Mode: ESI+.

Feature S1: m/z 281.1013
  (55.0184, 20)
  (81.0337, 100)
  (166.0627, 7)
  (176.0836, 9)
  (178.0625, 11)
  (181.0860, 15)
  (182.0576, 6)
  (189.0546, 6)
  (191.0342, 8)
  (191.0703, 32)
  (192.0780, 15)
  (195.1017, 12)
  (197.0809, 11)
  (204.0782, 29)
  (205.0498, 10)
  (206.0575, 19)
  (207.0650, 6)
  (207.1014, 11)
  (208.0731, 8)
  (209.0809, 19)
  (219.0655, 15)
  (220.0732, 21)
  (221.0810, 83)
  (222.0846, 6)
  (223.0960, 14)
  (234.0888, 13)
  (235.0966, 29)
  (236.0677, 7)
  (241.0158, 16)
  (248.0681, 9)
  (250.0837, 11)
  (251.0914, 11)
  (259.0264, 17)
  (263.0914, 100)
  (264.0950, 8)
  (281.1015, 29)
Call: Ion formula C14H17O6+; adduct and structure open. Confidence 0.99. Retention 2.1 min.
Annotated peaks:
281.1015 = C14H17O6+ precursor
263.0914 = C14H15O5+
251.0914 = C13H15O5+
250.0837 = C13H14O5+•
235.0966 = C13H15O4+
234.0888 = C13H14O4+•
223.0960 = C12H15O4+
221.0810 = C12H13O4+
220.0732 = C12H12O4+•
219.0655 = C12H11O4+
209.0809 = C11H13O4+
207.1014 = C12H15O3+
207.0650 = C11H11O4+
206.0575 = C11H10O4+•
205.0498 = C11H9O4+
204.0782 = C12H12O3+•
197.0809 = C10H13O4+
195.1017 = C11H15O3+
192.0780 = C11H12O3+•
191.0703 = C11H11O3+
191.0342 = C10H7O4+
189.0546 = C11H9O3+
181.0860 = C10H13O3+
178.0625 = C10H10O3+•
81.0337 = C5H5O+
55.0184 = C3H3O+

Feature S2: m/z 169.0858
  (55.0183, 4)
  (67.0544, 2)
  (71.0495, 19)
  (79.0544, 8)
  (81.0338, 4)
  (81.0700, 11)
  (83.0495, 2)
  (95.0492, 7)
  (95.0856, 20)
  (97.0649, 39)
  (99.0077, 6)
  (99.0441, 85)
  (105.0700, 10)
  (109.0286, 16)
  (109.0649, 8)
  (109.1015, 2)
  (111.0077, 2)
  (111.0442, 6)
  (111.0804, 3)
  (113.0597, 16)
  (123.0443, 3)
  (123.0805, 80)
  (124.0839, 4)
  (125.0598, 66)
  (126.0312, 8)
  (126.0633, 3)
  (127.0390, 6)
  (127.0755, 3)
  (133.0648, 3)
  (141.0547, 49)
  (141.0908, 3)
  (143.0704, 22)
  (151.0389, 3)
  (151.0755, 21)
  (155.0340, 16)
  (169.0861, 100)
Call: Ion C9H13O3+, likely [M+H]+ of C9H12O3; structure open. Confidence 0.75. Retention 2.1 min.
Annotated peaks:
169.0861 = C9H13O3+ precursor
151.0755 = C9H11O2+
143.0704 = C7H11O3+
141.0547 = C7H9O3+
127.0390 = C6H7O3+
125.0598 = C7H9O2+
123.0805 = C8H11O+
113.0597 = C6H9O2+
111.0442 = C6H7O2+
109.0649 = C7H9O+
109.0286 = C6H5O2+
105.0700 = C8H9+
99.0441 = C5H7O2+
99.0077 = C4H3O3+
97.0649 = C6H9O+
95.0856 = C7H11+
95.0492 = C6H7O+
81.0700 = C6H9+
81.0338 = C5H5O+
79.0544 = C6H7+
71.0495 = C4H7O+
55.0183 = C3H3O+
Candidates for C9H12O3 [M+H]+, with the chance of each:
Epoxyoxophorone, CC1(C)CC(=O)C2OC2(C)C1=O, p=0.05
2-ethylidene-3-(2-oxoethyl)pentanedial, CC=C(C=O)C(CC=O)CC=O, p=0.05
Salinilactone F, CCCC(=O)C12CC1COC2=O, p=0.04
something else, p=0.86

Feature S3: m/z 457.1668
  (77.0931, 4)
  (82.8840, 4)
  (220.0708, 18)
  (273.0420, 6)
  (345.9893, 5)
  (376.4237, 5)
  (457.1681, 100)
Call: Not annotated. Retention 2.2 min.

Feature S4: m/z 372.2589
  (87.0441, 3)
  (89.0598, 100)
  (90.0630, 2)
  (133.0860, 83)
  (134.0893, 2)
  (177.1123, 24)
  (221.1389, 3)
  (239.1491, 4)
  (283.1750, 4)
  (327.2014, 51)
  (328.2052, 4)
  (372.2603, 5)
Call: Ion C16H38NO8+, likely [M+NH4]+ of C16H34O8; structure open. Confidence 0.95. Retention 2.2 min.
Annotated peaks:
372.2603 = C16H38NO8+ precursor
327.2014 = C14H31O8+
239.1491 = C10H23O6+
177.1123 = C8H17O4+
133.0860 = C6H13O3+
89.0598 = C4H9O2+
Candidates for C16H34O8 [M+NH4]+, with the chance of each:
CCOCCOCCOCCOCCOCCOCCOCCO, p=0.20
something else, p=0.80

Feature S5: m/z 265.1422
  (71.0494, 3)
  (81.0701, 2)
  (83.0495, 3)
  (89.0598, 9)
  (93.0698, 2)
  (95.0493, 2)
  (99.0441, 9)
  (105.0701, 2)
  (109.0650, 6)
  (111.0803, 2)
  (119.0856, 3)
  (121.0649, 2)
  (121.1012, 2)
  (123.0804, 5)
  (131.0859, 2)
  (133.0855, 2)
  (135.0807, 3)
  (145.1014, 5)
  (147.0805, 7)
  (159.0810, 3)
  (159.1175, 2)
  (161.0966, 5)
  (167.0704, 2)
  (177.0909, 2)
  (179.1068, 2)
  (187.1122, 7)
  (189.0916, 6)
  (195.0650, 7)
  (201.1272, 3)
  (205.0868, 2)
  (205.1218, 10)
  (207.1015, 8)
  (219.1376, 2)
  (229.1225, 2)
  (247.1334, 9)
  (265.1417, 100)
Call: Not annotated. Retention 2.2 min.

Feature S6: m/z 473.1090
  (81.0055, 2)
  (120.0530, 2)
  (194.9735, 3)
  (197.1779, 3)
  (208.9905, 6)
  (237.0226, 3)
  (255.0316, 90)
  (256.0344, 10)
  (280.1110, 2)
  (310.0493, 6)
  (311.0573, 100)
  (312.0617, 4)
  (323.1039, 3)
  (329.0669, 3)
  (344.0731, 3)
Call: Unknown. Retention 2.3 min.

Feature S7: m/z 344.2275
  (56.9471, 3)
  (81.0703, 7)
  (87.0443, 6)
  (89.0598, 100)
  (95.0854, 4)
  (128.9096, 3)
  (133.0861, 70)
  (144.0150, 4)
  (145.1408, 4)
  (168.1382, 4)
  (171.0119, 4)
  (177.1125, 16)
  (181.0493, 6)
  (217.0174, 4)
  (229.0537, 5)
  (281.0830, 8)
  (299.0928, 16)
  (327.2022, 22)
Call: Best structure, with high confidence: heptaethylene glycol, OCCOCCOCCOCCOCCOCCOCCO (C14H30O8, [M+NH4]+). Confidence 0.92. Retention 2.3 min.
Annotated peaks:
327.2022 = C14H31O8+
177.1125 = C8H17O4+
168.1382 = C10H18NO+
133.0861 = C6H13O3+
95.0854 = C7H11+
89.0598 = C4H9O2+
87.0443 = C4H7O2+
81.0703 = C6H9+
Candidates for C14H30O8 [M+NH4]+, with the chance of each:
heptaethylene glycol, OCCOCCOCCOCCOCCOCCOCCO, p=0.92
something else, p=0.08

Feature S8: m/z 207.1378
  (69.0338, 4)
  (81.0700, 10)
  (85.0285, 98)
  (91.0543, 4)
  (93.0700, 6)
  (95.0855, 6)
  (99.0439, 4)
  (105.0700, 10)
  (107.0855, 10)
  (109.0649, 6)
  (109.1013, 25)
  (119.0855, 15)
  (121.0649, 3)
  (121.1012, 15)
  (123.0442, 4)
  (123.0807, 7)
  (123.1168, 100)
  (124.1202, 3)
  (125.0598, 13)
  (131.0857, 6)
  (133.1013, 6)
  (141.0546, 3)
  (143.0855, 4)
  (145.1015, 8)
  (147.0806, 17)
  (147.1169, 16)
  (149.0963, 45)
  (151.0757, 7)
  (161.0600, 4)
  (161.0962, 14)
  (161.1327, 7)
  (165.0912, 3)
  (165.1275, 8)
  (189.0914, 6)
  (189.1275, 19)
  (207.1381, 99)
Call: Ion formula C13H19O2+; adduct and structure open. Confidence 0.99. Retention 2.3 min.
Annotated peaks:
207.1381 = C13H19O2+ precursor
189.1275 = C13H17O+
165.1275 = C11H17O+
161.1327 = C12H17+
161.0962 = C11H13O+
151.0757 = C9H11O2+
149.0963 = C10H13O+
147.1169 = C11H15+
147.0806 = C10H11O+
145.1015 = C11H13+
133.1013 = C10H13+
131.0857 = C10H11+
125.0598 = C7H9O2+
123.1168 = C9H15+
123.0807 = C8H11O+
121.1012 = C9H13+
119.0855 = C9H11+
109.1013 = C8H13+
109.0649 = C7H9O+
107.0855 = C8H11+
105.0700 = C8H9+
95.0855 = C7H11+
93.0700 = C7H9+
85.0285 = C4H5O2+
81.0700 = C6H9+

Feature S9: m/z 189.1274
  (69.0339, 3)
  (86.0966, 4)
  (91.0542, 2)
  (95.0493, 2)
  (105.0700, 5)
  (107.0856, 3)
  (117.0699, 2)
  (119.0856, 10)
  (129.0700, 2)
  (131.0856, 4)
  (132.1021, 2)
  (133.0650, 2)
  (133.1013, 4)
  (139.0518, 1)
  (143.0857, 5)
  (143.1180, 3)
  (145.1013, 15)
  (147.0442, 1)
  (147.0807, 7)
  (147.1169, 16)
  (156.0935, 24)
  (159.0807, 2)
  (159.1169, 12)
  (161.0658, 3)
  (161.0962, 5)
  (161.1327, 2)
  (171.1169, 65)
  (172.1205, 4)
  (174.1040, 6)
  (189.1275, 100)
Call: Ion formula C13H17O+; adduct and structure open. Confidence 1.00. Retention 2.3 min.
Annotated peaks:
189.1275 = C13H17O+ precursor
171.1169 = C13H15+
161.0962 = C11H13O+
159.1169 = C12H15+
156.0935 = C12H12+•
147.1169 = C11H15+
147.0807 = C10H11O+
145.1013 = C11H13+
143.0857 = C11H11+
133.1013 = C10H13+
131.0856 = C10H11+
119.0856 = C9H11+
107.0856 = C8H11+
105.0700 = C8H9+
69.0339 = C4H5O+

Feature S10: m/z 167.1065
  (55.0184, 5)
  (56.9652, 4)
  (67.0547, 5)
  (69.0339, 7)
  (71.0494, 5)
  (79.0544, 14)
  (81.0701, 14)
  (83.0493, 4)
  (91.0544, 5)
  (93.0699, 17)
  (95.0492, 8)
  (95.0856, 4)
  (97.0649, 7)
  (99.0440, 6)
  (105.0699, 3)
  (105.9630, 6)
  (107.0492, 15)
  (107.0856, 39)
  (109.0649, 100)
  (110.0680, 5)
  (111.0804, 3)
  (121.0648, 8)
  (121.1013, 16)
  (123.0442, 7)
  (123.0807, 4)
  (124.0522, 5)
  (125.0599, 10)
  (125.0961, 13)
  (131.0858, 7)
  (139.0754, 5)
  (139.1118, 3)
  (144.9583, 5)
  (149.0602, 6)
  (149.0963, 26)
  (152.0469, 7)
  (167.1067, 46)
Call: Ion formula C10H15O2+; adduct and structure open. Confidence 1.00. Retention 2.3 min.
Annotated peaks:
167.1067 = C10H15O2+ precursor
149.0963 = C10H13O+
139.0754 = C8H11O2+
131.0858 = C10H11+
125.0961 = C8H13O+
125.0599 = C7H9O2+
123.0807 = C8H11O+
123.0442 = C7H7O2+
121.1013 = C9H13+
121.0648 = C8H9O+
109.0649 = C7H9O+
107.0856 = C8H11+
107.0492 = C7H7O+
99.0440 = C5H7O2+
97.0649 = C6H9O+
95.0856 = C7H11+
95.0492 = C6H7O+
93.0699 = C7H9+
91.0544 = C7H7+
83.0493 = C5H7O+
81.0701 = C6H9+
79.0544 = C6H7+
71.0494 = C4H7O+
69.0339 = C4H5O+
67.0547 = C5H7+
55.0184 = C3H3O+

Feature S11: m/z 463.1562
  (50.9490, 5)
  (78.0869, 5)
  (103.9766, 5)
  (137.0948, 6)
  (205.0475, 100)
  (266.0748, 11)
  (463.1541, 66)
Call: No confident match or formula. Retention 2.3 min.

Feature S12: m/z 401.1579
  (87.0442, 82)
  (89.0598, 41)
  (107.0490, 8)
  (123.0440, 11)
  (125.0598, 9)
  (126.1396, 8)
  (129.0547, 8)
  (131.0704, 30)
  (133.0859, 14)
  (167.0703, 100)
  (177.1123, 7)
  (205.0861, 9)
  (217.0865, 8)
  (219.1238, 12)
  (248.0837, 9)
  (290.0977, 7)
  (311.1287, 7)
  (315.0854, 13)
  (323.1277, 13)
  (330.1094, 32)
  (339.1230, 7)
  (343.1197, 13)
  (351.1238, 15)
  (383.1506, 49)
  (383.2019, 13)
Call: Best ion formula, uncertain: C22H25O7+. Confidence 0.87. Retention 2.4 min.
Annotated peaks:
383.1506 = C22H23O6+
351.1238 = C21H19O5+
339.1230 = C20H19O5+
330.1094 = C18H18O6+•
323.1277 = C20H19O4+
315.0854 = C17H15O6+
311.1287 = C19H19O4+
219.1238 = C10H19O5+
217.0865 = C13H13O3+
205.0861 = C12H13O3+
177.1123 = C8H17O4+
167.0703 = C9H11O3+
133.0859 = C6H13O3+
131.0704 = C6H11O3+
129.0547 = C6H9O3+
125.0598 = C7H9O2+
123.0440 = C7H7O2+
107.0490 = C7H7O+
89.0598 = C4H9O2+
87.0442 = C4H7O2+

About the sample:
Mass spectrometer: Q Exactive
Sample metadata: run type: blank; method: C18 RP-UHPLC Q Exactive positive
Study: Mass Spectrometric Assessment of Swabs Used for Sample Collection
